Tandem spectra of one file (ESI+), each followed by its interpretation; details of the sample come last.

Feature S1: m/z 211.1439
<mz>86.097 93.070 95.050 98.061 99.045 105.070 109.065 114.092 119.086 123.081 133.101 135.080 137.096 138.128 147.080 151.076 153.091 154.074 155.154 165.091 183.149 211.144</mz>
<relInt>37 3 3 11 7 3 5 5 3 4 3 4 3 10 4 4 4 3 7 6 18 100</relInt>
<label>"C5H12N+" "C7H9+" "C6H7O+" "C5H8NO+" "C5H7O2+" "C8H9+" "C7H9O+" "C6H12NO+ loss of C5H7NO" "C9H11+ loss of C2H8N2O2" "C8H11O+ loss of C3H8N2O" "C10H13+ loss of CH6N2O2" "C9H11O+ loss of C2H8N2O" "C9H13O+ loss of C2H6N2O" "C9H16N+ loss of C2H3NO2" "C10H11O+ loss of CH8N2O" "C9H11O2+ loss of C2H8N2" "C9H13O2+ loss of C2H6N2" "" "C9H19N2+ loss of C2O2" "C10H13O2+ loss of CH6N2" "C10H19N2O+ loss of CO" "C11H19N2O2+ precursor"</label>
Which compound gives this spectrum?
Composition C11H19N2O2+; not identified further. Confidence 1.00. Eluted at 4.0 min.

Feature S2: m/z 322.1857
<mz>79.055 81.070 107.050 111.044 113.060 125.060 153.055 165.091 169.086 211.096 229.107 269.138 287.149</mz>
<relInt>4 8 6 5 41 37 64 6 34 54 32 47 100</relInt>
<label>"C6H7+" "C6H9+" "C7H7O+" "C6H7O2+" "C6H9O2+" "C7H9O2+" "C8H9O3+" "C10H13O2+" "C9H13O3+" "C11H15O4+" "C11H17O5+ loss of C3H11NO2" "C14H21O5+ loss of 2 H2O + NH3" "C14H23O6+ loss of H2O + NH3"</label>
What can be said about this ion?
Ion C14H28NO7+, likely [M+NH4]+ of C14H24O7; structure open. Confidence 0.98. Eluted at 4.3 min.

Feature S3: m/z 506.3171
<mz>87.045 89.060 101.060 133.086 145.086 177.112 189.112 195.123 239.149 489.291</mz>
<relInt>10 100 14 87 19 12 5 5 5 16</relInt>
<label>"C4H7O2+" "C4H9O2+" "" "C6H13O3+" "" "C8H17O4+" "" "" "" "C21H45O12+ loss of NH3"</label>
Best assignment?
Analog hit: undecaethylene glycol | OCCOCCOCCOCCOCCOCCOCCOCCOCCOCCOCCO | [M+NH4]+ | delta -14.0157 | -CH2. 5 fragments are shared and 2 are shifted. Likely C21H44O12, observed as [M+NH4]+. The link is tentative. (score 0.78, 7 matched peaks). Eluted at 3.8 min.

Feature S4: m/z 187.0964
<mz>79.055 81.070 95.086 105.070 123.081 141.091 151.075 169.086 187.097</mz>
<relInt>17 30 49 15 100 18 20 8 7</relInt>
<label>"C6H7+" "C6H9+" "C7H11+ loss of C2H4O4" "C8H9+ loss of CH6O4" "C8H11O+ loss of CH2O2 + H2O" "C8H13O2+ loss of CH2O2" "C9H11O2+ loss of 2 H2O" "C9H13O3+ loss of H2O" "C9H15O4+ precursor"</label>
Annotation?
Composition C9H15O4+; not identified further. Confidence 1.00. Eluted at 4.0 min.

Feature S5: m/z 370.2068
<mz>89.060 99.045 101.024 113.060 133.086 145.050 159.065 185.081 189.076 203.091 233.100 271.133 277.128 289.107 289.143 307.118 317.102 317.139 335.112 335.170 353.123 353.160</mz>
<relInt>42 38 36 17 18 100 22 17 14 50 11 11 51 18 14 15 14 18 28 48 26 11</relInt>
<label>"C4H9O2+" "C5H7O2+" "C4H5O3+" "C6H9O2+" "C6H13O3+" "C6H9O4+" "C7H11O4+" "C9H13O4+" "C8H13O5+" "C9H15O5+" "" "" "C12H21O7+ loss of C3H11NO2" "" "" "" "" "" "" "C15H27O8+ loss of H2O + NH3" "" ""</label>
Which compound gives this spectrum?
Ion C15H32NO9+, likely [M+NH4]+ of C15H28O9; structure open. Confidence 0.98. Eluted at 3.9 min.

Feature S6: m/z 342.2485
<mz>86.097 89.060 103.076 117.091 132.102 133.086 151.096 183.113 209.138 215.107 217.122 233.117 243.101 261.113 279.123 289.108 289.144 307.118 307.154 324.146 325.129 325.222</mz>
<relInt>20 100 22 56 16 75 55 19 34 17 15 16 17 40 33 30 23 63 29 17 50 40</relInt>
<label>"" "C4H9O2+" "C5H11O2+" "C6H13O2+" "" "C6H13O3+" "C6H15O4+" "" "C9H21O5+" "" "" "" "" "" "" "" "" "" "" "" "" "C15H33O7+ loss of NH3"</label>
Which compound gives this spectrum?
Composition C15H36NO7+; not identified further. Likely class: Organooxygen compounds. Confidence 0.98. Eluted at 4.5 min.

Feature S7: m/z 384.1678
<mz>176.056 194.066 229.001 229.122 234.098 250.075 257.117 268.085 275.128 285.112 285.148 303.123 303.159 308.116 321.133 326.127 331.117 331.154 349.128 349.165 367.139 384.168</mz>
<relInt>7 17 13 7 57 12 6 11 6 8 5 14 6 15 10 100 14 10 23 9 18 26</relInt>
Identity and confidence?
Not annotated. Eluted at 4.3 min.

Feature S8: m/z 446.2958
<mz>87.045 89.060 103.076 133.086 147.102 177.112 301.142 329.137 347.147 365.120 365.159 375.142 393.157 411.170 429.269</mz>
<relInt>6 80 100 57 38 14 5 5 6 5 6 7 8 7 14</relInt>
<label>"C4H7O2+" "C4H9O2+" "C5H11O2+" "C6H13O3+" "C7H15O3+" "C8H17O4+" "" "" "" "" "" "" "" "" "C19H41O10+ loss of NH3"</label>
What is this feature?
Ion C19H44NO10+, likely [M+NH4]+ of C19H40O10; structure open. Confidence 0.99. Eluted at 4.5 min.
Ranked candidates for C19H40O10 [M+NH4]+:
nonaethylene glycol monomethyl ether, COCCOCCOCCOCCOCCOCCOCCOCCOCCO, p=0.25
something else, p=0.75

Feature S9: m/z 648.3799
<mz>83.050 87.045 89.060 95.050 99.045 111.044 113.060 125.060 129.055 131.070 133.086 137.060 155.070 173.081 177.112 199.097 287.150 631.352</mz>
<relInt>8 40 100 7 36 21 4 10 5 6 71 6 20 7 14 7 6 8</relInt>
<label>"C5H7O+" "C4H7O2+" "C4H9O2+" "C6H7O+" "C5H7O2+" "C6H7O2+" "C6H9O2+" "C7H9O2+" "C6H9O3+" "C6H11O3+" "C6H13O3+" "C8H9O2+" "C8H11O3+" "C8H13O4+" "C8H17O4+" "C10H15O4+" "C14H23O6+" "C28H55O15+ loss of NH3"</label>
Best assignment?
Ion C28H58NO15+, likely [M+NH4]+ of C28H54O15; structure open. Confidence 0.97. Eluted at 4.6 min.
Ranked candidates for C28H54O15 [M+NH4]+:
OCCOCCOCCOCCOCCOCCOC1COC2C(OCCOCCOCCOCCOCCO)COC12 (in silico), p=0.14
something else, p=0.86

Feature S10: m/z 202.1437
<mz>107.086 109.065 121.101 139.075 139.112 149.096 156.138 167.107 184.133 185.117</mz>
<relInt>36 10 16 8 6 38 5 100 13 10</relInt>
<label>"C8H11+ loss of C2H9NO3" "C7H9O+ loss of C3H11NO2" "C9H13+ loss of CH7NO3" "C8H11O2+ loss of C2H9NO" "C9H15O+ loss of CH5NO2" "C10H13O+ loss of 2 H2O + NH3" "C9H18NO+ loss of CH2O2" "C10H15O2+ loss of H2O + NH3" "C10H18NO2+ loss of H2O" "C10H17O3+ loss of NH3"</label>
Annotation?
Composition C10H20NO3+; not identified further. Confidence 1.00. Eluted at 4.6 min.

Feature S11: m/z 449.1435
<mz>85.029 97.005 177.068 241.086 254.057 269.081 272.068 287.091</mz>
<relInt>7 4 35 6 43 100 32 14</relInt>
<label>"C4H5O2+" "" "" "C15H13O3+" "C15H10O4+•" "C16H13O4+" "C15H12O5+•" "C16H15O5+"</label>
Which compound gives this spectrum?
Ion C22H25O10+, likely [M+H]+ of C22H24O10; structure open. Confidence 0.92. Eluted at 4.3 min.

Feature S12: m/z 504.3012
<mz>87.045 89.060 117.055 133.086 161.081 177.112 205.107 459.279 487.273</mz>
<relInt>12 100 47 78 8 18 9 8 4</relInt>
<label>"C4H7O2+" "C4H9O2+" "C5H9O3+" "C6H13O3+" "C7H13O4+" "C8H17O4+" "C9H17O5+" "" ""</label>
Which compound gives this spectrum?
Ion C21H46NO12+, likely [M+NH4]+ of C21H42O12; structure open. Likely class: Carboxylic acids and derivatives. Confidence 0.97. Eluted at 4.7 min.
Ranked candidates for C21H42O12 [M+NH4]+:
O=C(O)CCOCCOCCOCCOCCOCCOCCOCCOCCOCCO, p=0.15
COC(=O)COCCOCCOCCOCCOCCOCCOCCOCCOCCO, p=0.07
something else, p=0.78

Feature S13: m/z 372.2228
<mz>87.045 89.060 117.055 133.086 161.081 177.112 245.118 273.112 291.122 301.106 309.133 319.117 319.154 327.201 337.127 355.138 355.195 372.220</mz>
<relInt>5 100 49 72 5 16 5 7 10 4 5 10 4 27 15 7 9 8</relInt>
<label>"C4H7O2+" "C4H9O2+" "C5H9O3+" "C6H13O3+" "C7H13O4+" "C8H17O4+" "" "" "" "" "" "" "" "C14H31O8+ loss of CH3NO" "" "" "" "C15H34NO9+ precursor"</label>
Which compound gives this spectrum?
Ion C15H34NO9+, likely [M+NH4]+ of C15H30O9; structure open. Confidence 0.93. Eluted at 4.0 min.
Ranked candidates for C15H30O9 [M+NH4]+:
O=C(O)CCOCCOCCOCCOCCOCCOCCO, p=0.11
O=COCCOCCOCCOCCOCCOCCOCCO (in silico), p=0.10
something else, p=0.79

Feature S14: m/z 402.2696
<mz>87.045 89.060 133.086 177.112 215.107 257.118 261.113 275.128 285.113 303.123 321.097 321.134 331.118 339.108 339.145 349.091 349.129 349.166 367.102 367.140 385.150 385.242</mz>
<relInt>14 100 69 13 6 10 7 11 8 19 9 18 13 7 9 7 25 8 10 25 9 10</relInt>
<label>"C4H7O2+" "C4H9O2+" "C6H13O3+" "C8H17O4+" "C14H15O2+" "" "" "" "" "" "" "" "" "" "" "" "" "" "" "" "" ""</label>
What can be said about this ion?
Ion C17H40NO9+, likely [M+NH4]+ of C17H36O9; structure open. Likely class: Organooxygen compounds. Confidence 0.96. Eluted at 4.0 min.

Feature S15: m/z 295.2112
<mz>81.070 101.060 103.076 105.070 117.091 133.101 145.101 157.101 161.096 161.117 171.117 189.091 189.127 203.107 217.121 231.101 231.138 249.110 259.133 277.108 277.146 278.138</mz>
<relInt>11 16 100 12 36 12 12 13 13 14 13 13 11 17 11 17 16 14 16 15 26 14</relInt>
<label>"C6H9+" "C5H9O2+" "C5H11O2+" "C8H9+" "C6H13O2+" "C10H13+" "C11H13+" "C12H13+" "C11H13O+" "C8H17O3+" "" "" "" "" "" "" "" "" "" "" "" ""</label>
What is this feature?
Ion C14H31O6+, likely [M+H]+ of C14H30O6; structure open. Confidence 0.93. Eluted at 4.8 min.

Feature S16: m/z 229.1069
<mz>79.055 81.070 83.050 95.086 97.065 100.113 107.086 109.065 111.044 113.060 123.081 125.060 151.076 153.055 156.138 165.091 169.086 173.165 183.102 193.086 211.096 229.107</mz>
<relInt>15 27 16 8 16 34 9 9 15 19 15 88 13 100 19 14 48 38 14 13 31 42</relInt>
<label>"C6H7+" "C6H9+" "C5H7O+" "C7H11+" "C6H9O+" "" "C8H11+" "C7H9O+" "C6H7O2+" "C6H9O2+" "C8H11O+" "C7H9O2+" "C9H11O2+ loss of C2H6O3" "C8H9O3+ loss of C3H8O2" "" "C10H13O2+ loss of CH2O2 + H2O" "C9H13O3+ loss of C2H4O2" "" "C10H15O3+ loss of CH2O2" "C11H13O3+ loss of 2 H2O" "C11H15O4+ loss of H2O" "C11H17O5+ precursor"</label>
Annotation?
Composition C11H17O5+; not identified further. Confidence 1.00. Eluted at 4.2 min.

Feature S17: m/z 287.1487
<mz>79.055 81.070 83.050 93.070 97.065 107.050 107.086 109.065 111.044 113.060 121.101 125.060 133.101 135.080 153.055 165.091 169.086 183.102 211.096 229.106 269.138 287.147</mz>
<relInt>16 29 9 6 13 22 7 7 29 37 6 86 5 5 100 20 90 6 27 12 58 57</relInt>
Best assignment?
No confident match or formula. Eluted at 4.4 min.

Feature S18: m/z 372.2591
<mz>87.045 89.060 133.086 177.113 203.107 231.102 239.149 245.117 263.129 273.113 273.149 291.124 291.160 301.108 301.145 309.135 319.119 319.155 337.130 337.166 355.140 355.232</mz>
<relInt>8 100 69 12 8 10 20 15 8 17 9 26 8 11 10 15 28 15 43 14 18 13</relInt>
<label>"C4H7O2+" "C4H9O2+" "C6H13O3+" "C8H17O4+" "C13H15O2+" "" "C10H23O6+" "" "" "" "" "" "" "" "" "" "" "" "" "" "" "C16H35O8+ loss of NH3"</label>
Identity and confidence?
Ion C16H38NO8+, likely [M+NH4]+ of C16H34O8; structure open. Confidence 0.93. Eluted at 4.2 min.

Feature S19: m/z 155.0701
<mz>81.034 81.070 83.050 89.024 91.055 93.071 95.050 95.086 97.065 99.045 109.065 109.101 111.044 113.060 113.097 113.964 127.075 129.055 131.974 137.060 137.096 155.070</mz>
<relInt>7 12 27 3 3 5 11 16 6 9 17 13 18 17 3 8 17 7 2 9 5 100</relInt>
<label>"C5H5O+ loss of C3H6O2" "C6H9+ loss of C2H2O3" "C5H7O+ loss of C3H4O2" "C3H5O3+ loss of C5H6" "C7H7+ loss of CH2O2 + H2O" "C7H9+ loss of CH2O3" "C6H7O+ loss of C2H4O2" "" "C6H9O+ loss of C2H2O2" "C5H7O2+ loss of C3H4O" "C7H9O+ loss of CH2O2" "" "C6H7O2+ loss of C2H4O" "C6H9O2+ loss of C2H2O" "" "" "C7H11O2+ loss of CO" "C6H9O3+ loss of C2H2" "" "C8H9O2+ loss of H2O" "" "C8H11O3+ precursor"</label>
What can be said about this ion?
Composition C8H11O3+; not identified further. May be an in-source fragment. Confidence 0.99. Eluted at 4.6 min.

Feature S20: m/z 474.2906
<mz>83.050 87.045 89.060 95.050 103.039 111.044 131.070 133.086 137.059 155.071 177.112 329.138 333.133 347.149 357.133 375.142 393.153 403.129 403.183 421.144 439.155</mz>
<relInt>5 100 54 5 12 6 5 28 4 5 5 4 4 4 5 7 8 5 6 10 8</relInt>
<label>"C5H7O+" "C4H7O2+" "C4H9O2+" "C6H7O+" "C4H7O3+" "C6H7O2+" "C6H11O3+" "C6H13O3+" "C8H9O2+" "C8H11O3+" "C8H17O4+" "" "" "" "" "" "" "" "" "" ""</label>
Best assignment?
Ion C20H44NO11+, likely [M+NH4]+ of C20H40O11; structure open. Likely class: Organooxygen compounds. Confidence 0.90. Eluted at 4.8 min.
Ranked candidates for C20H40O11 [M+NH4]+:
CC(=O)OCCOCCOCCOCCOCCOCCOCCOCCOCCO (in silico), p=0.23
something else, p=0.77

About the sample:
Source given for the study: environmental samples
Instrument: Q Exactive
Extract: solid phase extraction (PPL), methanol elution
Depth (m): 12
Material: seawater dissolved organic matter
Method: C18 reverse phase, Q Exactive
Setting: nearshore
Title: DOM samples from Aruba 2019
